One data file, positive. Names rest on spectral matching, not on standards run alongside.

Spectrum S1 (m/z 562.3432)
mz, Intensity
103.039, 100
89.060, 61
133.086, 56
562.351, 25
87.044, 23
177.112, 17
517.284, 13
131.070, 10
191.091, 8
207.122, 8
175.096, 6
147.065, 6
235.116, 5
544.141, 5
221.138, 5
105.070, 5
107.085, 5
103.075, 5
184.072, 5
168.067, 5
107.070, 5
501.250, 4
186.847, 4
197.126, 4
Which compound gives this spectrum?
Likely formula C24H48O13 ([M+NH4]+, ion C24H52NO13+). Class: Carboxylic acids and derivatives. Observed at 4.4 min.
Ranked candidates for C24H48O13 [M+NH4]+: 19% CCOC(=O)COCCOCCOCCOCCOCCOCCOCCOCCOCCOCCO (in silico); 3% COC(=O)CCOCCOCCOCCOCCOCCOCCOCCOCCOCCOCCO; 78% other
Annotated peaks: 87.044: C4H7O2+; 89.060: C4H9O2+; 103.039: C4H7O3+; 103.075: C5H11O2+; 105.070: C8H9+; 107.070: C4H11O3+; 107.085: C8H11+; 131.070: C6H11O3+; 133.086: C6H13O3+; 147.065: C6H11O4+; 175.096: C8H15O4+; 177.112: C8H17O4+; 191.091: C8H15O5+; 207.122: C9H19O5+; 221.138: C10H21O5+; 235.116: C10H19O6+; 517.284: C22H45O13+ loss of C2H7N

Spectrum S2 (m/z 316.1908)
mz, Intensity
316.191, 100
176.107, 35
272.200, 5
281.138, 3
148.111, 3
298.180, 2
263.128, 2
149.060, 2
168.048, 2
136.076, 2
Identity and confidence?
Ion formula C19H26NO3+; adduct and structure open. Observed at 4.4 min.
Annotated peaks: 136.076: C8H10NO+ loss of C11H16O2; 148.111: C10H14N+ loss of C9H12O3; 149.060: C9H9O2+ loss of C10H17NO; 176.107: C11H14NO+ loss of C8H12O2; 272.200: C18H26NO+ loss of CO2; 298.180: C19H24NO2+ loss of H2O; 316.191: precursor

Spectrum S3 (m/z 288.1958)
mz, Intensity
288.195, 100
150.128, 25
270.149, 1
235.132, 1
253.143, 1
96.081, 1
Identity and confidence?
Ion formula C18H26NO2+; adduct and structure open. Observed at 4.4 min.
Annotated peaks: 96.081: C6H10N+ loss of C12H16O2; 150.128: C10H16N+ loss of C8H10O2; 288.195: precursor

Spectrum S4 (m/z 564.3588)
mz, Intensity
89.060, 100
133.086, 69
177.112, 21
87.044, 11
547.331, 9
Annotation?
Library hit: dodecaethylene glycol; C24H50O13; [M+NH4]+; OCCOCCOCCOCCOCCOCCOCCOCCOCCOCCOCCOCCO. Observed at 4.5 min.
Annotated peaks: 87.044: C4H7O2+; 89.060: C4H9O2+ (piece *CCOCCO); 133.086: C6H13O3+ (piece *CCOCCOCCO); 177.112: C8H17O4+ (piece *CCOCCOCCOCCO); 547.331: C24H51O13+ loss of NH3

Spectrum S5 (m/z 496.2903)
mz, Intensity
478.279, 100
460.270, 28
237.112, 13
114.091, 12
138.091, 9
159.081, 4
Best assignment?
Ion formula C26H42NO8+; adduct and structure open. Observed at 4.5 min.
Annotated peaks: 114.091: C6H12NO+; 138.091: C8H12NO+; 159.081: C11H11O+; 237.112: C13H17O4+; 460.270: C26H38NO6+ loss of 2 H2O; 478.279: C26H40NO7+ loss of H2O

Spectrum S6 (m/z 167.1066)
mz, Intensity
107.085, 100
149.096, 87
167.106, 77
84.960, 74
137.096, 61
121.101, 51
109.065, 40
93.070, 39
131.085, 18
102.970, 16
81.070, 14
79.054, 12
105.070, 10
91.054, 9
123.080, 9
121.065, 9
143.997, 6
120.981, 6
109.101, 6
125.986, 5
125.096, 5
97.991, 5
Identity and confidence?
Ion formula C10H15O2+; adduct and structure open. Observed at 4.5 min.
Annotated peaks: 79.054: C6H7+ loss of C4H8O2; 81.070: C6H9+ loss of C4H6O2; 91.054: C7H7+ loss of C3H8O2; 93.070: C7H9+ loss of C3H6O2; 105.070: C8H9+ loss of C2H6O2; 107.085: C8H11+ loss of C2H4O2; 109.065: C7H9O+ loss of C3H6O; 109.101: C8H13+ loss of C2H2O2; 121.065: C8H9O+ loss of C2H6O; 121.101: C9H13+ loss of CH2O2; 123.080: C8H11O+ loss of C2H4O; 125.096: C8H13O+ loss of C2H2O; 131.085: C10H11+ loss of 2 H2O; 137.096: C9H13O+ loss of CH2O; 149.096: C10H13O+ loss of H2O; 167.106: precursor

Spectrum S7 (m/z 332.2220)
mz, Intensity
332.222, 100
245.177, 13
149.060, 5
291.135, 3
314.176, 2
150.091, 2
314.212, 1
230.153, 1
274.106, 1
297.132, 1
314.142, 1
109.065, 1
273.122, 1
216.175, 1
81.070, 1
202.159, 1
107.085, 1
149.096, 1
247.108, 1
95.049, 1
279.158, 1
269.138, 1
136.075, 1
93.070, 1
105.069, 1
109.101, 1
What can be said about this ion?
Ion formula C20H30NO3+; adduct and structure open. Observed at 4.5 min.
Annotated peaks: 81.070: C6H9+; 93.070: C7H9+; 95.049: C6H7O+; 105.069: C8H9+; 107.085: C8H11+; 109.065: C7H9O+; 109.101: C8H13+; 136.075: C8H10NO+ loss of C12H20O2; 149.060: C9H9O2+ loss of C11H21NO; 149.096: C10H13O+ loss of C10H17NO2; 150.091: C9H12NO+ loss of C11H18O2; 202.159: C14H20N+ loss of C6H10O3; 216.175: C15H22N+ loss of C5H8O3; 230.153: C15H20NO+ loss of C5H10O2; 245.177: C16H23NO+•; 314.212: C20H28NO2+ loss of H2O; 332.222: precursor

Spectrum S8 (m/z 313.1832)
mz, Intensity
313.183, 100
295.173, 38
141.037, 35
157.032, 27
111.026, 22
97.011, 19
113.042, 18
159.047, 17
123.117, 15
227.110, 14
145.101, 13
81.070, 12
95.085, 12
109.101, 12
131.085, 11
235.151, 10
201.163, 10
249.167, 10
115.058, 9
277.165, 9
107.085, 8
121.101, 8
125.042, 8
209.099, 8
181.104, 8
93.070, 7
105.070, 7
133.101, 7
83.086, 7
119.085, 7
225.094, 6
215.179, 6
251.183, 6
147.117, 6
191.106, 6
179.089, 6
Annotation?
Best ion formula, uncertain: C17H29O3S+. Observed at 4.5 min.
Annotated peaks: 81.070: C6H9+; 83.086: C6H11+; 93.070: C7H9+; 95.085: C7H11+; 97.011: C5H5S+; 105.070: C8H9+; 107.085: C8H11+; 109.101: C8H13+; 111.026: C6H7S+; 113.042: C6H9S+; 115.058: C6H11S+ loss of C11H18O3; 119.085: C9H11+ loss of C8H18O3S; 121.101: C9H13+ loss of C8H16O3S; 123.117: C9H15+ loss of C8H14O3S; 125.042: C7H9S+ loss of C10H20O3; 131.085: C10H11+ loss of C7H18O3S; 133.101: C10H13+ loss of C7H16O3S; 141.037: C7H9OS+ loss of C10H20O2; 145.101: C11H13+ loss of C6H16O3S; 147.117: C11H15+ loss of C6H14O3S; 157.032: C7H9O2S+ loss of C10H20O; 159.047: C7H11O2S+ loss of C10H18O; 179.089: C11H15S+ loss of C6H14O3; 181.104: C11H17S+ loss of C6H12O3; 191.106: C12H15O2+ loss of C5H14OS; 201.163: C15H21+ loss of C2H8O3S; 209.099: C12H17OS+ loss of C5H12O2; 215.179: C16H23+ loss of CH6O3S; 225.094: C12H17O2S+ loss of C5H12O; 227.110: C12H19O2S+ loss of C5H10O; 235.151: C15H23S+ loss of C2H6O3; 249.167: C16H25S+ loss of CH2O2 + H2O; 251.183: C16H27S+ loss of CH2O3; 295.173: C17H27O2S+ loss of H2O; 313.183: precursor

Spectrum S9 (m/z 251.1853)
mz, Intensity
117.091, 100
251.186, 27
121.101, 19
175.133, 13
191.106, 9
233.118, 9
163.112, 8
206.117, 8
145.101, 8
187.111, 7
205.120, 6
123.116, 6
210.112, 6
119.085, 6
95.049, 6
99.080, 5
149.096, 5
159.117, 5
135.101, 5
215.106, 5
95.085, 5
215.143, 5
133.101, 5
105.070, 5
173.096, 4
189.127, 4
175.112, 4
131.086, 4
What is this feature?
Likely formula C12H26O5 ([M+H]+, ion C12H27O5+). Class: Organooxygen compounds. Observed at 4.5 min.
Annotated peaks: 95.049: C6H7O+ loss of C6H20O4; 95.085: C7H11+ loss of C5H16O5; 99.080: C6H11O+ loss of C6H16O4; 105.070: C8H9+ loss of C4H18O5; 117.091: C6H13O2+ loss of C6H14O3; 119.085: C9H11+ loss of C3H16O5; 121.101: C9H13+ loss of C3H14O5; 123.116: C9H15+ loss of C3H12O5; 131.086: C10H11+ loss of C2H16O5; 133.101: C10H13+ loss of C2H14O5; 135.101: C6H15O3+ loss of C6H12O2; 149.096: C10H13O+ loss of C2H14O4; 163.112: C11H15O+ loss of CH12O4; 175.133: C9H19O3+ loss of C3H8O2; 251.186: precursor

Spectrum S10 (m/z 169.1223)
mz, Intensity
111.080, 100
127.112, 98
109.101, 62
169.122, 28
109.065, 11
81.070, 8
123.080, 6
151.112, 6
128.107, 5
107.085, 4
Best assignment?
Ion formula C10H17O2+; adduct and structure open. Observed at 4.5 min.
Annotated peaks: 81.070: C6H9+ loss of C4H8O2; 107.085: C8H11+ loss of C2H6O2; 109.065: C7H9O+ loss of C3H8O; 109.101: C8H13+ loss of C2H4O2; 111.080: C7H11O+ loss of C3H6O; 123.080: C8H11O+ loss of C2H6O; 127.112: C8H15O+ loss of C2H2O; 151.112: C10H15O+ loss of H2O; 169.122: precursor

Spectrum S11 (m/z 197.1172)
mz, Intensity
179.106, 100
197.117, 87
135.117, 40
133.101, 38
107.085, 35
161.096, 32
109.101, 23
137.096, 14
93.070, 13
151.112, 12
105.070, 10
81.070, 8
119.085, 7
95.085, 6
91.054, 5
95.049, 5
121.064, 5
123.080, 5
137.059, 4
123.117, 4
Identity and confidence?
[M+H]+ of Loliolide (C11H16O3); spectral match. CC1(C)CC(O)CC2(C)OC(=O)C=C12. Observed at 4.6 min.
Annotated peaks: 81.070: C6H9+ loss of C5H8O3; 91.054: C7H7+ loss of C4H10O3; 93.070: C7H9+ loss of C4H8O3; 95.049: C6H7O+ loss of C5H10O2; 95.085: C7H11+ loss of C4H6O3; 105.070: C8H9+ loss of C3H8O3; 107.085: C8H11+ loss of C3H6O3; 109.101: C8H13+ loss of C3H4O3; 119.085: C9H11+ loss of C2H6O3; 121.064: C8H9O+ loss of C3H8O2; 123.080: C8H11O+ loss of C3H6O2; 123.117: C9H15+ loss of C2H2O3; 133.101: C10H13+ loss of CH2O2 + H2O; 135.117: C10H15+ loss of CH2O3; 137.059: C8H9O2+ loss of C3H8O; 137.096: C9H13O+ loss of C2H4O2; 151.112: C10H15O+ loss of CH2O2; 161.096: C11H13O+ loss of 2 H2O; 179.106: C11H15O2+ loss of H2O; 197.117: precursor

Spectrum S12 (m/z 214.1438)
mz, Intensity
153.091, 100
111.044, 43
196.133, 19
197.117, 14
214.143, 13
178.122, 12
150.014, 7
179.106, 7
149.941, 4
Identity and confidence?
Ion formula C11H20NO3+; adduct and structure open. Observed at 4.6 min.
Annotated peaks: 111.044: C6H7O2+ loss of C5H13NO; 153.091: C9H13O2+ loss of C2H7NO; 178.122: C11H16NO+ loss of 2 H2O; 179.106: C11H15O2+ loss of H2O + NH3; 196.133: C11H18NO2+ loss of H2O; 197.117: C11H17O3+ loss of NH3; 214.143: precursor

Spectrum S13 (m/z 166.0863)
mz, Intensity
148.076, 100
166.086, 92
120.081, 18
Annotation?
Likely formula C9H11NO2 ([M+H]+, ion C9H12NO2+). Observed at 4.6 min.
Annotated peaks: 120.081: C8H10N+ loss of CH2O2; 148.076: C9H10NO+ loss of H2O; 166.086: precursor

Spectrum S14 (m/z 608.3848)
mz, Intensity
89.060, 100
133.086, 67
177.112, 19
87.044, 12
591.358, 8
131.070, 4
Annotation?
C26H54O14, [M+NH4]+: HO-PEG13-OH or an isomer (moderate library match). OCCOCCOCCOCCOCCOCCOCCOCCOCCOCCOCCOCCOCCO. Observed at 4.6 min.
Annotated peaks: 87.044: C4H7O2+; 89.060: C4H9O2+; 133.086: C6H13O3+; 177.112: C8H17O4+

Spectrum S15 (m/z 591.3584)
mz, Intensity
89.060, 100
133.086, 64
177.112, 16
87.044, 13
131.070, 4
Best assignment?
Putatively HO-PEG13-OH (C26H54O14, [M+H]+): OCCOCCOCCOCCOCCOCCOCCOCCOCCOCCOCCOCCOCCO. Observed at 4.6 min.
Annotated peaks: 87.044: C4H7O2+; 89.060: C4H9O2+ (piece *CCOCCO); 131.070: C6H11O3+; 133.086: C6H13O3+ (piece *CCOCCOCCO); 177.112: C8H17O4+ (piece *CCOCCOCCOCCO)

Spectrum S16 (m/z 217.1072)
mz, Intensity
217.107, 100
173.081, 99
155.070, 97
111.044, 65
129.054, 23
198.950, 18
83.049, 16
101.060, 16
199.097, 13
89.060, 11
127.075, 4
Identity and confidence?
Ion formula C10H17O5+; adduct and structure open. Observed at 4.6 min.
Annotated peaks: 83.049: C5H7O+ loss of C5H10O4; 89.060: C4H9O2+ loss of C6H8O3; 101.060: C5H9O2+ loss of C5H8O3; 111.044: C6H7O2+ loss of C4H10O3; 127.075: C7H11O2+ loss of C3H6O3; 129.054: C6H9O3+ loss of C4H8O2; 155.070: C8H11O3+ loss of C2H6O2; 173.081: C8H13O4+ loss of C2H4O; 199.097: C10H15O4+ loss of H2O; 217.107: precursor

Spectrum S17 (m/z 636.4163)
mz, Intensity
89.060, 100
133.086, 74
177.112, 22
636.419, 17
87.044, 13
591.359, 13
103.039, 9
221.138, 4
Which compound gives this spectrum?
Likely formula C28H58O14 ([M+NH4]+, ion C28H62NO14+). Class: Organooxygen compounds. Observed at 4.6 min.
Ranked candidates for C28H58O14 [M+NH4]+: 19% CCOCCOCCOCCOCCOCCOCCOCCOCCOCCOCCOCCOCCOCCO; 13% OCCOCCOCCOCCOCCOCCOCCCCOCCOCCOCCOCCOCCOCCO (in silico); 68% other
Annotated peaks: 87.044: C4H7O2+; 89.060: C4H9O2+; 103.039: C4H7O3+; 133.086: C6H13O3+; 177.112: C8H17O4+; 221.138: C10H21O5+; 591.359: C26H55O14+ loss of C2H7N; 636.419: precursor

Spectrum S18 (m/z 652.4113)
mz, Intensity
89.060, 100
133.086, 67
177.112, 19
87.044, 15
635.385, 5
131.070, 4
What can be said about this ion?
Tentative: HO-PEG14-OH (C28H58O15, [M+NH4]+), OCCOCCOCCOCCOCCOCCOCCOCCOCCOCCOCCOCCOCCOCCO, or a close isomer. Observed at 4.7 min.
Annotated peaks: 87.044: C4H7O2+; 89.060: C4H9O2+; 131.070: C6H11O3+; 133.086: C6H13O3+; 177.112: C8H17O4+; 635.385: C28H59O15+ loss of NH3

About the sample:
Source given for the study: environmental samples
MS platform: Q Exactive
Preparation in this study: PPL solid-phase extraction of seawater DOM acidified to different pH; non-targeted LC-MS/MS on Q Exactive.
Material: seawater dissolved organic matter
Treatment: sample pH 6 before extraction
Setting: coastal pier, seawater
Extract: PPL solid-phase extraction at pH 6
Study: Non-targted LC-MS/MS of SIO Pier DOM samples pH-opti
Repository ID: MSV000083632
